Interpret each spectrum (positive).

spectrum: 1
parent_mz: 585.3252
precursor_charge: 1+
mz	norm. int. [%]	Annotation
135.116	4	C10H15+
141.017	4
147.117	12	C11H15+
159.116	14	C12H15+
161.130	7
163.111	4	C11H15O+
171.114	4
173.134	5
185.133	4	C14H17+
199.151	5
200.150	4
227.177	4
241.158	4	C17H21O+
255.210	5	C19H27+
299.141	4
337.252	17
355.264	80	C24H35O2+
356.268	22
357.271	4
373.274	100	C24H37O3+
374.281	29	C24H38O3+•
391.285	13	C24H39O4+ loss of C6H10O7
392.289	7
406.210	4
409.297	8	C24H41O5+ loss of C6H8O6
464.213	4
531.297	9	C30H43O8+ loss of 3 H2O
549.311	4
Result: The ion is C30H49O11+. Likely class: Steroids and steroid derivatives. RT = 314 s

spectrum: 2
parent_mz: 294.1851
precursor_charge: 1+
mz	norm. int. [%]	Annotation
91.054	14	C7H7+
93.072	7
105.069	15
115.056	5
117.069	26
145.057	4
178.079	12
179.082	4
184.072	8
185.122	5
189.073	5
191.086	25	C15H11+ loss of C5H13NO
192.091	6
201.071	5
203.085	17
205.106	6
208.908	5
217.101	7	C17H13+ loss of C3H11NO
233.088	6
233.133	100	C18H17+ loss of C2H7NO
234.110	6
234.138	10
245.149	5
249.131	5
257.226	5
275.124	8
282.127	5
294.187	79	C20H24NO+ precursor
Result: The ion is C20H24NO+. Likely class: Dibenzocycloheptenes. RT = 318 s

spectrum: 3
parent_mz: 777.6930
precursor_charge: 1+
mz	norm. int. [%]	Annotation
168.056	3
242.953	4
259.958	7
305.955	3
309.947	10
322.952	5
323.961	19
324.966	4
335.961	4
336.939	6
349.971	4
350.972	19
351.967	7
379.952	5
380.965	3
448.848	4
450.870	6
477.884	5
576.767	5
604.784	20
633.767	11
693.975	4
731.687	100	C46H92NaO4+ loss of CH2O2
732.695	11
733.689	4
734.592	3
760.661	13
777.696	44	C47H94NaO6+ precursor
Result: The ion is C47H94NaO6+. RT = 322 s

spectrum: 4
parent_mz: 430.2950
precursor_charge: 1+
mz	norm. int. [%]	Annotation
121.100	12
123.116	9
135.116	10	C10H15+
147.119	9
158.081	15	C7H12NO3+
159.116	14
177.129	14
189.163	8
199.148	17	C15H19+
209.134	36
210.133	9
211.149	9	C16H19+
213.166	11
215.180	11	C16H23+
227.142	17	C16H19O+
229.157	10
237.162	12
252.127	9
295.249	8
319.237	12
320.256	9
337.252	28	C24H33O+ loss of C2H7NO3
339.264	10
412.284	100	C26H38NO3+ loss of H2O
413.292	38	C26H39NO3+•
414.301	41
415.303	9
430.295	37	C26H40NO4+ precursor
Result: The ion is C26H40NO4+. RT = 329 s

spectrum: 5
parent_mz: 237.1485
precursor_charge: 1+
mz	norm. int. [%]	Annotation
95.087	11
119.085	6	C9H11+ loss of C5H10O3
121.100	8	C9H13+ loss of C5H8O3
131.080	7
135.080	65	C9H11O+ loss of C5H10O2
136.087	7
136.934	7
141.016	6
145.100	7
149.092	6
155.973	8
159.119	6
171.974	8
177.092	7	C11H13O2+ loss of C3H8O
178.124	33
180.173	6
181.086	100	C10H13O3+ loss of C4H8
182.091	58
184.920	8
191.145	9
193.155	5
204.106	8
209.149	8
218.162	7
219.060	7
221.119	10
228.088	6
237.150	30	C14H21O3+ precursor
Result: The ion is C14H21O3+. RT = 337 s

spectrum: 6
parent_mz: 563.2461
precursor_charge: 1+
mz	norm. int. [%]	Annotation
165.090	10	C10H13O2+
177.090	2
203.107	3
329.213	3
347.219	7	C19H32NaO4+
369.205	7
385.164	3
387.214	100	C21H32NaO5+ loss of C6H8O6
388.218	28
389.219	2
403.177	3
421.187	2
563.247	39	C27H40NaO11+ precursor
Result: Likely formula C27H40O11 ([M+Na]+, ion C27H40NaO11+). RT = 340 s

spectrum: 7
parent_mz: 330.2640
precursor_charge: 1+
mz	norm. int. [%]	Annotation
85.029	59	C4H5O2+
85.104	4
86.030	6
96.016	4
113.058	17
123.115	3
128.931	5
132.028	4	C4H6NO4+ loss of C14H30
171.083	3
183.063	3
187.169	4	C11H23O2+ loss of C7H13NO2
197.103	3
202.107	4	C9H16NO4+ loss of C9H20
208.099	3
216.119	3
219.134	6
221.155	3
225.218	3
229.192	3
233.117	4
239.102	3
270.169	3
271.189	22
271.231	3
272.192	5
287.708	3
295.226	5
330.265	100	C18H36NO4+ precursor
Result: The ion is C18H36NO4+. Likely class: Fatty Acyls. RT = 355 s

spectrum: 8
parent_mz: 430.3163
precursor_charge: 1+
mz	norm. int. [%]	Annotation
84.988	2
85.029	18	C4H5O2+
87.045	2	C4H7O2+
95.088	3
101.064	2
117.067	2
121.097	2
123.113	2
131.034	2	C5H7O4+
136.117	2
136.921	2
137.078	2
144.103	4	C7H14NO2+
165.097	4
207.177	2
241.154	2
255.268	3	C17H35O+ loss of C6H9NO5
269.217	2
274.855	2
287.224	7
313.107	2
325.235	7
339.228	2
350.246	2	C21H34O4+•
351.817	2
353.242	3
384.137	2
430.314	100	C23H44NO6+ precursor
Result: acylcarnitine; CAR 16:1;O2; C23H43NO6; [M+H]+. The places of the oxygens and of any double bond are not determined. RT = 360 s

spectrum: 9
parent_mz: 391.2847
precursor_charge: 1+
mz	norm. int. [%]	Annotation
95.085	3	C7H11+
117.071	3
119.086	4	C9H11+
131.085	3
133.101	5	C10H13+
145.102	5
147.117	4	C11H15+
157.101	3	C12H13+
159.117	9	C12H15+
161.134	4
173.131	2
199.146	2
207.140	3
213.165	13	C16H21+ loss of C8H18O4
227.181	3
245.153	4	C16H21O2+ loss of C8H18O2
247.173	3
254.203	2
259.174	2
261.183	3
319.242	3	C24H31+ loss of H8O4
337.254	9	C24H33O+ loss of 3 H2O
355.264	100	C24H35O2+ loss of 2 H2O
356.268	17
357.275	3
373.273	18	C24H37O3+ loss of H2O
374.283	5
391.285	8	C24H39O4+ precursor
Result: C24H40O5, seen as [M+H-H2O]+. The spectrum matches cholic acid, C(CC(=O)O)C(C)C1CCC2C3C(O)CC4CC(O)CCC4(C)C3CC(O)C12C (MSI level 2). Alternative with the same formula: CC(CCC(=O)O)C1CCC2(O)C3C(O)CC4CC(O)CCC4(C)C3CCC12C. Class: Lipids and lipid-like molecules > Steroids and steroid derivatives. RT = 366 s

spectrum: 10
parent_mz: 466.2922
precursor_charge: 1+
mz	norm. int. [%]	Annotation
86.098	21
95.088	7
104.108	39	C5H14NO+
105.075	6
119.086	8	C9H11+
121.103	11
122.104	8
123.126	5
124.999	5
133.102	6	C10H13+
135.118	7
141.020	9
141.095	5
167.148	6
175.146	6
177.166	6
184.073	100	C5H15NO4P+
192.115	6
205.120	5
213.168	5
271.246	9
272.244	5
284.248	6
385.080	6
389.175	5
429.262	6
448.276	10
466.297	93	C22H45NO7P+ precursor
Result: LPC 14:1, C22H44NO7P, [M+H]+; lysophosphatidylcholine by its class-specific fragments. Double-bond position and branching are not determined. RT = 392 s

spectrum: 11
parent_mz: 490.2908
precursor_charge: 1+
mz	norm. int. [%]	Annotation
104.108	62	C5H14NO+
105.110	6
124.988	5
146.983	16
148.122	4
156.075	6
184.075	57	C12H10NO+
192.146	4
193.155	5
199.146	5
203.144	5	C14H19O+
258.116	5
285.246	16	C20H31N+•
293.141	6
308.188	6
310.250	5
321.168	5
341.178	7
367.293	5
431.222	53
432.221	17
433.228	7
447.216	7
475.349	4
476.299	5
487.280	7
487.775	5
490.290	100	C22H46NNaO7P+ precursor
Result: The ion is C22H46NNaO7P+. Likely class: Glycerophospholipids. RT = 425 s

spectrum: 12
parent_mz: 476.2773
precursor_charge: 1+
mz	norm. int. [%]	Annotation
81.070	8	C6H9+
104.108	8	C5H14NO+
107.085	6	C8H11+
119.085	7	C9H11+
142.029	5
149.132	6	C11H17+
165.091	36	C10H13O2+
166.091	6
173.021	7	C3H10O6P+
184.073	20	C5H15NO4P+
198.053	10	C5H13NO5P+
216.061	7
243.206	7
261.213	9
280.949	5
304.133	5
304.262	13
305.265	5
335.258	100	C21H35O3+ loss of C2H8NO4P
336.261	29
395.226	8
416.289	8
432.255	5
449.255	8
458.271	14
459.279	8
468.276	6
476.279	75	C23H43NO7P+ precursor
Result: The ion is C23H43NO7P+. Likely class: Glycerophospholipids. RT = 429 s

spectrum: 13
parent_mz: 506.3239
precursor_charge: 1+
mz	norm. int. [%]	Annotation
86.098	5
104.107	14	C5H14NO+
125.000	9	C2H6O4P+
184.073	100	C5H15NO4P+
185.076	6
506.324	19	C25H49NO7P+ precursor
Result: Lipid: LPC 17:2 (C25H48NO7P, [M+H]+). Double-bond position and branching are not determined. RT = 435 s

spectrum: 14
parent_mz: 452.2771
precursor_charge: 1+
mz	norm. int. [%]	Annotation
83.086	5	C6H11+
86.096	5	C5H12N+
97.102	3
104.108	25	C5H14NO+
121.099	3
123.109	3
134.105	2
141.015	2
155.010	4
159.112	2
184.073	14	C5H15NO4P+
216.063	2
237.220	3
243.206	3
280.268	21
311.258	100	C19H35O3+ loss of C2H8NO4P
312.266	27
313.267	2
323.147	3
353.190	2
357.276	2
391.230	11
415.284	2
416.298	5
434.269	28	C21H41NO6P+ loss of H2O
435.271	3
436.268	2
452.279	49	C21H43NO7P+ precursor
Result: The ion is C21H43NO7P+. RT = 435 s

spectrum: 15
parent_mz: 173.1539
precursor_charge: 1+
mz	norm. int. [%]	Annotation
75.045	6	C3H7O2+ loss of C7H14
81.069	9	C6H9+ loss of C4H12O2
85.101	7	C6H13+ loss of C4H8O2
89.060	48
93.055	4
95.084	10
96.094	4
97.068	5
101.061	7
103.075	66	C5H11O2+ loss of C5H10
111.077	4
115.077	8
116.968	5
117.086	8
125.125	5
126.898	6
131.109	11
131.929	4
135.121	5
140.116	5
148.946	5
153.131	12
173.155	100	C10H21O2+ precursor
Result: Likely formula C10H20O2 ([M+H]+, ion C10H21O2+). RT = 436 s.
Possible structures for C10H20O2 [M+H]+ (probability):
0.33 Capric acid, CCCCCCCCCC(=O)O
0.26 Methyl nonanoate, CCCCCCCCC(=O)OC
0.41 not listed

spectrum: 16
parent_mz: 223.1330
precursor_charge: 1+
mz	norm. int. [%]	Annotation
97.989	1
107.054	2
108.119	1
115.022	1
121.029	5	C7H5O2+ loss of C6H14O
123.044	8	C7H7O2+ loss of C6H12O
125.059	1
127.038	1
135.044	20	C8H7O2+ loss of C5H12O
136.046	2
137.058	1
138.062	1
144.088	1
145.101	2	C11H13+ loss of C2H6O3
148.066	1
153.055	11	C8H9O3+ loss of C5H10
154.060	2
157.069	2
165.129	2
166.076	7
167.071	11	C9H11O3+ loss of C4H8
168.072	2
175.081	1
188.068	5
191.107	3	C12H15O2+ loss of CH4O
193.124	2
194.126	1
223.133	100	C13H19O3+ precursor
Result: The ion is C13H19O3+. RT = 447 s

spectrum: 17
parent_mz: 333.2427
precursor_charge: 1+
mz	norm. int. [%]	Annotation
91.054	13	C7H7+
95.085	25	C7H11+
97.065	16	C6H9O+
101.059	35	C5H9O2+
117.072	17
119.086	50	C9H11+
129.069	13	C10H9+
130.077	14	C10H10+•
131.086	30	C10H11+
133.102	19	C10H13+
135.081	18	C9H11O+ loss of C12H22O2
143.083	23
145.102	16
147.081	26	C10H11O+ loss of C11H22O2
151.113	13
157.099	22
161.091	12
173.132	15	C13H17+ loss of C8H16O3
189.165	100	C14H21+ loss of C7H12O3
190.164	15
199.115	24
241.198	15
265.198	14
283.213	18
289.223	14
301.217	56	C20H29O2+ loss of CH4O
302.217	16
315.236	69
Result: The ion is C21H33O3+. RT = 471 s.
Possible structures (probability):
0.09 17alpha-hydroxypregnenolone, CC(=O)C1(O)CCC2C3CC=C4CC(O)CCC4(C)C3CCC21C as [M+H]+
0.05 5-trans U-46619, CCCCCC(O)C=CC1C2CC(CO2)C1CC=CCCCC(=O)O as [M+H-H2O]+
0.04 CCCCCC=CCC1C=CC(=O)C1CC=CCCCC(=O)OC as [M+H]+
0.82 not listed

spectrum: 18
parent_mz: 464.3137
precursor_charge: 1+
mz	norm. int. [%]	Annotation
81.070	3	C6H9+
84.083	3
97.102	4
98.985	3	H4O4P+
107.085	3	C8H11+
139.118	2
143.085	2
151.113	3	C10H15O+
155.013	7
163.109	2
173.019	2
184.075	4	C12H10NO+
198.052	2
291.231	3
292.233	3
292.300	52	C20H38N+ loss of C3H9O6P
293.303	11
294.313	3
310.310	24	C20H40NO+ loss of C3H7O5P
311.315	6
315.225	3
327.289	4	C20H39O3+ loss of C3H8NO3P
390.269	2
445.334	3
446.301	12
447.309	4
447.354	2
464.314	100	C23H47NO6P+ precursor
Result: Likely formula C23H46NO6P ([M+H]+, ion C23H47NO6P+). Likely class: Glycerophospholipids. RT = 496 s.
Possible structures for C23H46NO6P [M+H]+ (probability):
0.14 CCCCCC=CCC=CCCCCCCCCNCCOP(=O)(O)OCC(O)CO (in silico)
0.86 not listed

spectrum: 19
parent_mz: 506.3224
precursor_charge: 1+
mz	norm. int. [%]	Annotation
86.097	8	C5H12N+
104.107	77	C5H14NO+
105.110	2
125.000	21	C2H6O4P+
166.063	5	C5H13NO3P+
184.074	100	C5H15NO4P+
185.075	2
258.112	2
327.291	4
492.345	4
Result: Fragments are those of a lysophosphatidylcholine. Mass fits LPC 17:2, C25H48NO7P, as [M+H]+. The chain is known only by its carbons and double bonds. RT = 498 s

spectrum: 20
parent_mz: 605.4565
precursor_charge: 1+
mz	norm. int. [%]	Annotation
91.055	12	C7H7+
119.085	18	C9H11+
121.101	8	C9H13+
122.069	8
143.082	8
155.084	10
159.118	13	C12H15+
163.147	11	C12H19+
175.147	16	C13H19+
176.153	10
184.074	17	C9H12O4+•
187.149	8	C14H19+
201.129	10
203.182	8
210.133	7
213.129	7	C15H17O+
215.144	8
233.132	8	C18H17+
242.206	8
257.144	7
257.188	15
285.224	16
303.231	100	C20H31O2+
304.238	17
442.297	7
587.440	8
588.445	9
605.458	63	C40H61O4+ precursor
Result: The ion is C40H61O4+. RT = 505 s

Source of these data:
Species: Homo sapiens
MS platform: maXis 4G
Preparation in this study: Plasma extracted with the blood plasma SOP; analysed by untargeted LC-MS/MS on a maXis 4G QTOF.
Clinical group: healthy
Material: blood plasma
Project: Nobel twin study blood plasma
Repository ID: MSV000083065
